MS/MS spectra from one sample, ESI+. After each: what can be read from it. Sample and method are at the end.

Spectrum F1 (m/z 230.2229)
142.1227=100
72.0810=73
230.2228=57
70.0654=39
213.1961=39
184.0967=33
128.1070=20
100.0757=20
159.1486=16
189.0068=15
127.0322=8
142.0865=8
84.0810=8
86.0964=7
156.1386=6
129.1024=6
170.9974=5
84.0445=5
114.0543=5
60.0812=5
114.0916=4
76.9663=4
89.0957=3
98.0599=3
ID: Likely formula C12H27N3O ([M+H]+, ion C12H28N3O+). Observed at 27 s.
Annotated peaks: m/z 230.2228 precursor; m/z 213.1961 C12H25N2O+ (loss of NH3); m/z 159.1486 C8H19N2O+ (loss of C4H9N); m/z 156.1386 C9H18NO+ (loss of C3H10N2); m/z 142.1227 C8H16NO+ (loss of C4H12N2); m/z 129.1024 C6H13N2O+; m/z 128.1070 C7H14NO+; m/z 100.0757 C5H10NO+; m/z 86.0964 C5H12N+; m/z 84.0810 C5H10N+; m/z 84.0445 C4H6NO+; m/z 72.0810 C4H10N+; m/z 70.0654 C4H8N+; m/z 60.0812 C3H10N+
Candidates for C12H27N3O [M+H]+, with the chance of each: CCCCC(=O)NCCCNCCCCN (in silico): 0.11; CC(C)CC(=O)NCCCNCCCCN (in silico): 0.05; other: 0.84

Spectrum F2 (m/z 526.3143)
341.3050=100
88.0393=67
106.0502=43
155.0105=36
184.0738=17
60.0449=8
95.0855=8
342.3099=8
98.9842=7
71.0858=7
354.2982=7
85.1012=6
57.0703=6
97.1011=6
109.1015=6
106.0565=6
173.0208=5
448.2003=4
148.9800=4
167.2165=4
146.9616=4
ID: Tentative: LPS 18:0 (C24H48NO9P, [M+H]+). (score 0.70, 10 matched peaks). Observed at 406 s.
Annotated peaks: m/z 341.3050 C21H41O3+; m/z 184.0738 C5H15NO4P+; m/z 173.0208 C3H10O6P+; m/z 155.0105 C3H8O5P+; m/z 109.1015 C8H13+; m/z 106.0502 C3H8NO3+; m/z 98.9842 H4O4P+; m/z 97.1011 C7H13+; m/z 95.0855 C7H11+

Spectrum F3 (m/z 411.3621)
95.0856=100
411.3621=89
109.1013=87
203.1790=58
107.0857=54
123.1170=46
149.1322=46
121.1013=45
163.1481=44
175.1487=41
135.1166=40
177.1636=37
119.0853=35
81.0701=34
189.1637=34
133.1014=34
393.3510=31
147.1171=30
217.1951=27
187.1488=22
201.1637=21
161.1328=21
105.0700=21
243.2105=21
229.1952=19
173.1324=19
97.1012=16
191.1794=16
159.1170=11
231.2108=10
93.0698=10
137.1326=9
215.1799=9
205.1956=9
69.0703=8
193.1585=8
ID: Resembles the [M+H-H2O]+ spectrum of Beta-Boswellic acid (CC1CCC2(C)CCC3(C)C(=CCC4C5(C)CCC(O)C(C)(C(=O)O)C5CCC43C)C2C1C, m/z 439.3571); the precursor differs by -CO. That gives C29H47O+. The scaffold is a hypothesis. Observed at 474 s.
Annotated peaks: m/z 411.3621 precursor; m/z 231.2108 C17H27+; m/z 217.1951 C16H25+; m/z 215.1799 C16H23+; m/z 205.1956 C15H25+; m/z 203.1790 C15H23+; m/z 201.1637 C15H21+; m/z 193.1585 C13H21O+; m/z 191.1794 C14H23+; m/z 189.1637 C14H21+; m/z 187.1488 C14H19+; m/z 177.1636 C13H21+; m/z 175.1487 C13H19+; m/z 173.1324 C13H17+; m/z 163.1481 C12H19+; m/z 161.1328 C12H17+; m/z 159.1170 C12H15+; m/z 149.1322 C11H17+; m/z 147.1171 C11H15+; m/z 137.1326 C10H17+; m/z 135.1166 C10H15+; m/z 133.1014 C10H13+; m/z 123.1170 C9H15+; m/z 121.1013 C9H13+; m/z 119.0853 C9H11+; m/z 109.1013 C8H13+; m/z 107.0857 C8H11+; m/z 105.0700 C8H9+; m/z 95.0856 C7H11+; m/z 93.0698 C7H9+; m/z 81.0701 C6H9+; m/z 69.0703 C5H9+

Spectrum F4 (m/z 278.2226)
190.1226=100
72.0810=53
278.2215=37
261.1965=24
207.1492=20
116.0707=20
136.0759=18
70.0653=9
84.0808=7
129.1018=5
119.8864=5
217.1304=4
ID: Likely formula C16H27N3O ([M+H]+, ion C16H28N3O+). Observed at 37 s.
Annotated peaks: m/z 278.2215 precursor; m/z 261.1965 C16H25N2O+ (loss of NH3); m/z 207.1492 C12H19N2O+ (loss of C4H9N); m/z 190.1226 C12H16NO+ (loss of C4H12N2); m/z 136.0759 C8H10NO+; m/z 129.1018 C6H13N2O+; m/z 84.0808 C5H10N+; m/z 72.0810 C4H10N+; m/z 70.0653 C4H8N+
Candidates for C16H27N3O [M+H]+, with the chance of each: NCCCCNCCCNC(=O)CCc1ccccc1 (in silico): 0.14; CCc1ccc(C(=O)NCCCNCCCCN)cc1 (in silico): 0.05; NCCCNCCCCNC(=O)CCc1ccccc1 (in silico): 0.03; other: 0.78

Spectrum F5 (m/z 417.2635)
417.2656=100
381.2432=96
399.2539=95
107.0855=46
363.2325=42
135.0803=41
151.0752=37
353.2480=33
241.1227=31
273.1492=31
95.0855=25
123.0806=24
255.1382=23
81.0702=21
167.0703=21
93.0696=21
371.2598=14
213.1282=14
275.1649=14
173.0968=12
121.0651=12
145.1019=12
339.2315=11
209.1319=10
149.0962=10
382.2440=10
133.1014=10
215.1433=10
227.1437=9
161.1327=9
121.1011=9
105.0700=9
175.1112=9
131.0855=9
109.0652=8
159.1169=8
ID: Ion formula C25H37O5+; adduct and structure open. Observed at 251 s.
Annotated peaks: m/z 417.2656 precursor; m/z 399.2539 C25H35O4+ (loss of H2O); m/z 381.2432 C25H33O3+ (loss of 2 H2O); m/z 363.2325 C25H31O2+ (loss of 3 H2O); m/z 353.2480 C24H33O2+ (loss of CH2O2 + H2O); m/z 339.2315 C23H31O2+ (loss of C2H6O3); m/z 275.1649 C17H23O3+; m/z 273.1492 C17H21O3+; m/z 255.1382 C17H19O2+; m/z 241.1227 C16H17O2+; m/z 227.1437 C16H19O+; m/z 215.1433 C15H19O+; m/z 213.1282 C15H17O+; m/z 209.1319 C16H17+; m/z 175.1112 C12H15O+; m/z 173.0968 C12H13O+; m/z 167.0703 C9H11O3+; m/z 161.1327 C12H17+; m/z 159.1169 C12H15+; m/z 151.0752 C9H11O2+; m/z 149.0962 C10H13O+; m/z 145.1019 C11H13+; m/z 135.0803 C9H11O+; m/z 133.1014 C10H13+; m/z 131.0855 C10H11+; m/z 123.0806 C8H11O+; m/z 121.1011 C9H13+; m/z 121.0651 C8H9O+; m/z 109.0652 C7H9O+; m/z 107.0855 C8H11+; m/z 105.0700 C8H9+; m/z 95.0855 C7H11+; m/z 93.0696 C7H9+; m/z 81.0702 C6H9+

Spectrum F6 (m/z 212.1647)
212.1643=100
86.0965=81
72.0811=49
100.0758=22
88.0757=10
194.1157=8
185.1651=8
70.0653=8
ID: Ion formula C12H22NO2+; adduct and structure open. This ion alone may not settle the call. Observed at 154 s.
Annotated peaks: m/z 212.1643 precursor; m/z 100.0758 C5H10NO+; m/z 88.0757 C4H10NO+; m/z 86.0965 C5H12N+; m/z 72.0811 C4H10N+; m/z 70.0653 C4H8N+

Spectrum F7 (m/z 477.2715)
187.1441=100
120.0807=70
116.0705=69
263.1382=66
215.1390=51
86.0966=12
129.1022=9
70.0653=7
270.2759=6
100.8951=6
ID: Likely formula C24H36N4O6 ([M+H]+, ion C24H37N4O6+). Observed at 188 s.
Annotated peaks: m/z 263.1382 C14H19N2O3+; m/z 215.1390 C10H19N2O3+; m/z 187.1441 C9H19N2O2+; m/z 129.1022 C6H13N2O+; m/z 120.0807 C8H10N+; m/z 116.0705 C5H10NO2+; m/z 86.0966 C5H12N+; m/z 70.0653 C4H8N+
Candidates for C24H36N4O6 [M+H]+, with the chance of each: CCC(C)C(NC(=O)C(N)C(C)O)C(=O)NC(Cc1ccccc1)C(=O)N1CCCC1C(=O)O (in silico): 0.19; CC(C)CC(NC(=O)C(N)C(C)O)C(=O)NC(Cc1ccccc1)C(=O)N1CCCC1C(=O)O (in silico): 0.03; other: 0.78

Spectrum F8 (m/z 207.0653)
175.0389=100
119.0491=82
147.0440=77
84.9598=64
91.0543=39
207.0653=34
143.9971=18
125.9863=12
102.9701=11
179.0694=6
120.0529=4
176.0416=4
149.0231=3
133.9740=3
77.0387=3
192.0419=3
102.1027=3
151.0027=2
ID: Ion formula C11H11O4+; adduct and structure open. Observed at 236 s.
Annotated peaks: m/z 207.0653 precursor; m/z 179.0694 C10H11O3+ (loss of CO); m/z 175.0389 C10H7O3+ (loss of CH4O); m/z 147.0440 C9H7O2+ (loss of C2H4O2); m/z 119.0491 C8H7O+ (loss of C3H4O3); m/z 91.0543 C7H7+

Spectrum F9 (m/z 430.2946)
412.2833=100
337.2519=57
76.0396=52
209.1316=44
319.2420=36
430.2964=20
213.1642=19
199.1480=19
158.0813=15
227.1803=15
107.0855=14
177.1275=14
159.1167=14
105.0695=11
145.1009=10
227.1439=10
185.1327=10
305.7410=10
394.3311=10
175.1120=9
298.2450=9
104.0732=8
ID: Ion formula C26H40NO4+; adduct and structure open. Likely class: Steroids and steroid derivatives. Observed at 269 s.
Annotated peaks: m/z 430.2964 precursor; m/z 412.2833 C26H38NO3+ (loss of H2O); m/z 337.2519 C24H33O+ (loss of C2H7NO3); m/z 319.2420 C24H31+; m/z 227.1803 C17H23+; m/z 227.1439 C16H19O+; m/z 213.1642 C16H21+; m/z 209.1316 C16H17+; m/z 199.1480 C15H19+; m/z 185.1327 C14H17+; m/z 177.1275 C12H17O+; m/z 175.1120 C12H15O+; m/z 159.1167 C12H15+; m/z 158.0813 C7H12NO3+; m/z 145.1009 C11H13+; m/z 107.0855 C8H11+; m/z 105.0695 C8H9+; m/z 76.0396 C2H6NO2+

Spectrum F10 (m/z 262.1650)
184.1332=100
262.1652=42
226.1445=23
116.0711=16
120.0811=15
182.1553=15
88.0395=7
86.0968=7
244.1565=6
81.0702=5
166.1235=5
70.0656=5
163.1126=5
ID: Likely formula C12H23NO5 ([M+H]+, ion C12H24NO5+). Observed at 132 s.
Annotated peaks: m/z 262.1652 precursor; m/z 226.1445 C12H20NO3+ (loss of 2 H2O); m/z 184.1332 C10H18NO2+ (loss of C2H6O3); m/z 166.1235 C10H16NO+ (loss of C2H8O4); m/z 163.1126 C11H15O+ (loss of CH9NO4); m/z 120.0811 C8H10N+; m/z 116.0711 C5H10NO2+; m/z 88.0395 C3H6NO2+; m/z 86.0968 C5H12N+; m/z 81.0702 C6H9+; m/z 70.0656 C4H8N+

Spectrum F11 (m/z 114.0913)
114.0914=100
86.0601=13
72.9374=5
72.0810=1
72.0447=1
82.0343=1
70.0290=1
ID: Likely formula C6H11NO ([M+H]+, ion C6H12NO+). Observed at 573 s.
Annotated peaks: m/z 114.0914 precursor; m/z 86.0601 C4H8NO+ (loss of C2H4); m/z 72.0810 C4H10N+ (loss of C2H2O); m/z 72.0447 C3H6NO+ (loss of C3H6); m/z 70.0290 C3H4NO+ (loss of C3H8)
Candidates for C6H11NO [M+H]+, with the chance of each: 1-Ethyl-2-pyrrolidinone, CCN1CCCC1=O: 0.16; N-ethylcyclopropanecarboxamide, CCNC(=O)C1CC1: 0.03; other: 0.81

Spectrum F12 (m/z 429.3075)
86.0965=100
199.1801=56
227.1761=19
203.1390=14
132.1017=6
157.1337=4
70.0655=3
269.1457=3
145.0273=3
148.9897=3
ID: Likely formula C21H40N4O5 ([M+H]+, ion C21H41N4O5+). Observed at 197 s.
Annotated peaks: m/z 227.1761 C12H23N2O2+; m/z 203.1390 C9H19N2O3+; m/z 199.1801 C11H23N2O+; m/z 132.1017 C6H14NO2+; m/z 86.0965 C5H12N+

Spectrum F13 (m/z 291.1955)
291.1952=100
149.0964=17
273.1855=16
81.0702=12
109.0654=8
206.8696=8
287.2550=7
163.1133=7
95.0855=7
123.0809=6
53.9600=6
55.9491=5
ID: Ion formula C18H27O3+; adduct and structure open. Observed at 222 s.
Annotated peaks: m/z 291.1952 precursor; m/z 273.1855 C18H25O2+ (loss of H2O); m/z 149.0964 C10H13O+; m/z 123.0809 C8H11O+; m/z 109.0654 C7H9O+; m/z 95.0855 C7H11+; m/z 81.0702 C6H9+

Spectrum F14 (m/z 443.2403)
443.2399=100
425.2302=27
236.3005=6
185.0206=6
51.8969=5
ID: Ion formula C24H36NaO6+; adduct and structure open. Observed at 233 s.
Annotated peaks: m/z 443.2399 precursor; m/z 425.2302 C24H34NaO5+ (loss of H2O); m/z 185.0206 C9H6NaO3+

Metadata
Species: Rattus
Acquired on: Q Exactive
Preparation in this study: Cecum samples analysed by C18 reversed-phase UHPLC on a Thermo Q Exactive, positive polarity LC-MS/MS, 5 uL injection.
Material: cecum
Method: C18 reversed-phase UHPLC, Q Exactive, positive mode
Dataset: SEED - Rat Cecum
Tags: SEED, CMI, rat, cecum
